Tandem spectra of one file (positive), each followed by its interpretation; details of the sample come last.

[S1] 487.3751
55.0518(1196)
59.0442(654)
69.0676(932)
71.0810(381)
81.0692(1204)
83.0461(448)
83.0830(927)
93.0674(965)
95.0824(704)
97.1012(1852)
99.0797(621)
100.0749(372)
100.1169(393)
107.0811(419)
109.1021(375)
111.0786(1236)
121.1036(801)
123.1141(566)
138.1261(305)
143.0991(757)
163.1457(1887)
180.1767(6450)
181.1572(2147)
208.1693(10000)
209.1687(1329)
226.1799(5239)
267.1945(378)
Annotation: No confident match or formula. RT 20.9 min.

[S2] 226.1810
55.0175(915) <C3H3O+ (C10H21NO lost)>
55.0516(4580)
57.0335(1329) <C3H5O+ (C10H19NO lost)>
57.0687(1372) <C4H9+ (C9H15NO2 lost)>
69.0666(2681)
72.0815(781) <C4H10N+ (C9H14O2 lost)>
81.0697(5625) <C6H9+ (C7H15NO2 lost)>
82.0640(754) <C5H8N+ (C8H16O2 lost)>
83.0839(4531)
85.1025(763)
86.0568(707)
93.0684(1838) <C7H9+ (C6H15NO2 lost)>
95.0846(3271) <C7H11+ (C6H13NO2 lost)>
96.8945(518)
97.0593(1103)
97.0999(4934) <C7H13+ (C6H11NO2 lost)>
100.0713(1971)
105.0652(1323)
107.0828(1103)
109.1044(1697)
111.0814(2810) <C7H11O+ (C6H13NO lost)>
126.1242(695)
131.0838(673)
135.1160(1432) <C10H15+ (C3H9NO2 lost)>
138.1243(703)
141.8244(668)
162.1332(741)
163.1481(810) <C12H19+ (CH5NO2 lost)>
164.1163(735)
173.1397(594)
180.1730(10000) <C12H22N+ (CH2O2 lost)>
181.1135(444)
181.1547(3215)
190.1506(668)
208.0368(474)
208.1746(3833)
Annotation: Composition C13H24NO2+; not identified further. RT 21.2 min.

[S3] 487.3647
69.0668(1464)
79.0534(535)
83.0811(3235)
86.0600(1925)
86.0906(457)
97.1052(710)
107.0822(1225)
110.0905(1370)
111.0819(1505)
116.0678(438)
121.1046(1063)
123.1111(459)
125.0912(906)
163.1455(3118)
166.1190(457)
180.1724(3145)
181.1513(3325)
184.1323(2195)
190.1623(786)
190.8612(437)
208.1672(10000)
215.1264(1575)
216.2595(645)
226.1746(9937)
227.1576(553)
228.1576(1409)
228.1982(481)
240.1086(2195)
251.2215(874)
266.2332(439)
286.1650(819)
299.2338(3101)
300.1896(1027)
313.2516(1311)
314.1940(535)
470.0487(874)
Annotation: Not annotated. RT 21.5 min.

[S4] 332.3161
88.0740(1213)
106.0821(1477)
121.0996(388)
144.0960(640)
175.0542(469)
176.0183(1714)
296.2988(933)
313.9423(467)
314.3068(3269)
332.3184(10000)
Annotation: Unknown. RT 21.5 min.

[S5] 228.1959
55.0542(4946) <C4H7+ (C9H19NO2 lost)>
56.0580(3159)
57.0691(1259) <C4H9+ (C9H17NO2 lost)>
67.0524(8379)
69.0690(7534) <C5H9+ (C8H17NO2 lost)>
70.8820(360)
79.0524(2751)
81.0696(6753) <C6H9+ (C7H17NO2 lost)>
83.0842(5474) <C6H11+ (C7H15NO2 lost)>
84.0872(1648)
91.0503(573)
93.0665(2341)
95.0851(10000) <C7H11+ (C6H15NO2 lost)>
97.0612(1976)
97.1029(1165)
108.0871(1436)
109.0647(1039) <C7H9O+ (C6H17NO lost)>
109.0993(6699)
119.0861(1841) <C9H11+ (C4H15NO2 lost)>
123.1143(358)
127.1030(933)
133.0996(1371) <C10H13+ (C3H13NO2 lost)>
137.0926(605)
137.1243(649)
151.0992(803)
165.1596(573)
175.1472(8052) <C13H19+ (2 H2O + NH3 lost)>
200.1900(511)
211.1745(1309)
Annotation: Composition C13H26NO2+; not identified further. RT 21.8 min.

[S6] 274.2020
55.0171(740) <C3H3O+>
67.0530(2122) <C5H7+>
69.0696(1173) <C5H9+>
72.0431(1637) <C3H6NO+>
76.0378(10000) <C2H6NO2+ (C12H22O2 lost)>
81.0669(1290)
83.0848(2401) <C6H11+ (C8H17NO4 lost)>
97.0993(982)
98.1006(1837)
109.1035(368)
111.0776(1100)
121.0942(555)
139.1095(2056)
163.1416(904)
Annotation: Ion C14H28NO4+, likely [M+H]+ of C14H27NO4; structure open. RT 22.3 min.
Candidates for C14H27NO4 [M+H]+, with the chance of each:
2-(12-hydroxydodecanoylamino)acetic acid, O=C(O)CNC(=O)CCCCCCCCCCCO, p=0.26
2-(9-hydroxydodecanoylamino)acetic acid, CCCC(O)CCCCCCCC(=O)NCC(=O)O, p=0.22
2-(10-hydroxydodecanoylamino)acetic acid, CCC(O)CCCCCCCCC(=O)NCC(=O)O, p=0.21
2-(11-hydroxydodecanoylamino)acetic acid, CC(O)CCCCCCCCCC(=O)NCC(=O)O, p=0.17
other, p=0.14

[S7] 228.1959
55.0553(3958) <C4H7+ (C9H19NO2 lost)>
57.0719(1050)
67.0541(5288) <C5H7+ (C8H19NO2 lost)>
71.0500(1284) <C4H7O+ (C9H19NO lost)>
79.0541(1829) <C6H7+ (C7H19NO2 lost)>
81.0706(6440) <C6H9+ (C7H17NO2 lost)>
83.0490(464) <C5H7O+ (C8H19NO lost)>
83.0853(3950) <C6H11+ (C7H15NO2 lost)>
91.0530(1016) <C7H7+ (C6H19NO2 lost)>
93.0671(1059)
95.0855(10000) <C7H11+ (C6H15NO2 lost)>
97.0658(436) <C6H9O+ (C7H17NO lost)>
97.0989(588)
105.0697(2534) <C8H9+ (C5H17NO2 lost)>
109.1010(4624) <C8H13+ (C5H13NO2 lost)>
111.0787(855)
133.1041(712)
137.1003(687)
147.1146(989)
151.1442(319)
175.1427(1567)
183.1668(511)
Annotation: Composition C13H26NO2+; not identified further. RT 22.4 min.

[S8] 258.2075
55.0547(4949) <C4H7+>
57.0325(491) <C3H5O+>
57.0700(3533) <C4H9+>
59.0434(645)
65.0380(1194) <C5H5+ (C9H23NO3 lost)>
69.0701(4531) <C5H9+ (C9H19NO3 lost)>
71.0500(740) <C4H7O+ (C10H21NO2 lost)>
73.0264(1228)
79.0534(923) <C6H7+ (C8H21NO3 lost)>
81.0729(1499)
83.0848(4045) <C6H11+ (C8H17NO3 lost)>
85.1033(504)
93.0689(1711) <C7H9+ (C7H19NO3 lost)>
95.0860(8408) <C7H11+ (C7H17NO3 lost)>
97.0643(1345) <C6H9O+ (C8H19NO2 lost)>
97.1008(5078) <C7H13+ (C7H15NO3 lost)>
107.0806(1743)
109.1010(427) <C8H13+ (C6H15NO3 lost)>
110.0985(920)
114.0900(3391) <C6H12NO+ (C8H16O2 lost)>
121.0992(3611)
123.1206(1770)
124.1094(2021)
135.1169(3425) <C10H15+ (C4H13NO3 lost)>
137.1295(380)
138.1261(1892) <C9H16N+ (C5H12O3 lost)>
152.1451(1724)
155.1152(430)
177.1549(557)
178.0865(374)
194.1887(10000) <C13H24N+ (CH2O2 + H2O lost)>
195.1719(2764)
212.2023(1404)
222.1824(2400)
223.1684(450) <C14H23O2+ (H2O + NH3 lost)>
240.1947(3499) <C14H26NO2+ (H2O lost)>
Annotation: Ion C14H28NO3+, likely [M+H]+ of C14H27NO3; structure open. RT 22.4 min.

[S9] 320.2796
55.0529(3679) <C4H7+>
57.0703(1508) <C4H9+>
58.0629(679)
60.0417(510)
68.0490(594) <C4H6N+>
69.0700(1447) <C5H9+>
74.0590(4729) <C3H8NO+>
75.0684(556)
111.1079(523)
122.0798(10000) <C4H12NO3+ (C13H26O lost)>
168.0768(381)
197.1838(302)
272.2716(679)
320.2788(870) <precursor>
Annotation: Composition C17H38NO4+; not identified further. RT 22.5 min.

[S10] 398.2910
56.0501(573) <C3H6N+>
67.0545(1122) <C5H7+>
69.0686(1124) <C5H9+>
70.0607(517)
79.0542(455) <C6H7+>
81.0610(384)
83.0851(600) <C6H11+>
95.0815(668)
97.0611(533)
107.0833(407)
109.1010(759) <C8H13+>
111.1163(737) <C8H15+>
119.0803(417)
136.1089(453)
137.0946(2085) <C9H13O+>
154.1219(10000) <C9H16NO+>
155.1062(573) <C9H15O2+>
172.0844(334)
172.1313(3564)
317.2415(480)
362.2589(891)
380.2845(359)
Annotation: Ion C22H40NO5+, likely [M+H]+ of C22H39NO5; structure open. Likely class: Fatty Acyls. RT 23.8 min.
Candidates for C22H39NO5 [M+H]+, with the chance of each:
O=C(O)CCCCCCCCCCCC(=O)NCC1(CC(=O)O)CCCCC1 (in silico), p=0.10
other, p=0.90

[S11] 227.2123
56.0568(2197)
57.0307(1486)
67.0538(1027) <C5H7+ (C8H20N2O lost)>
81.0731(756)
83.0817(535)
83.8920(547)
93.0677(822)
100.0764(2256) <C5H10NO+ (C8H17N lost)>
110.0990(1644)
126.0949(1648)
149.1284(2308)
163.1469(1038) <C12H19+ (CH8N2O lost)>
210.1841(10000) <C13H24NO+ (NH3 lost)>
Annotation: Ion C13H27N2O+, likely [M+H]+ of C13H26N2O; structure open. RT 23.9 min.

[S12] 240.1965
55.0449(2578)
57.0314(1079)
57.0676(1880)
66.0445(3699)
67.0551(4583) <C5H7+ (C9H19NO2 lost)>
69.0282(1818)
69.0651(1257)
71.0453(378)
71.0815(1880)
79.0550(4761) <C6H7+ (C8H19NO2 lost)>
81.0707(4272) <C6H9+ (C8H17NO2 lost)>
83.0877(1274)
86.0594(504) <C4H8NO+ (C10H18O lost)>
91.0515(747)
93.0692(3462) <C7H9+ (C7H17NO2 lost)>
95.0863(10000) <C7H11+ (C7H15NO2 lost)>
97.0606(2076)
97.0961(1965)
97.9964(689)
107.0841(1323) <C8H11+ (C6H15NO2 lost)>
109.0944(987)
111.0747(697)
116.0621(1129)
121.0990(1256)
131.0814(384)
135.1177(5015) <C10H15+ (C4H11NO2 lost)>
141.0889(648)
145.1021(1841) <C11H13+ (C3H13NO2 lost)>
145.1539(313)
151.1440(1278)
159.1108(504)
161.1262(315)
163.1493(1193)
183.1733(912) <C12H23O+ (C2H3NO lost)>
Annotation: Composition C14H26NO2+; not identified further. RT 24.5 min.

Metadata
MS platform: 6530A Q-TOF LC/MS
Preparation in this study: Cells washed with PBS, extracted with methanol:acetonitrile:ethyl acetate (1:1:1) by sonication, resuspended in water:acetonitrile 80:20. Nano-LC C18 with Q-TOF 6530 in positive mode, data-dependent MS2.
Study design: Untargeted metabolomics of Vibrio cholerae grown as planktonic cells or biofilm and exposed to a sublethal dose of silver nanoparticles or left unexposed. The design has four groups (growth mode by AgNP exposure) to test whether the metabolic response depends on growth mode.
Run type: pooled QC
Study: Vibrio cholerae in planktonic and biofilm growth modes exposed to Ag nanoparticles
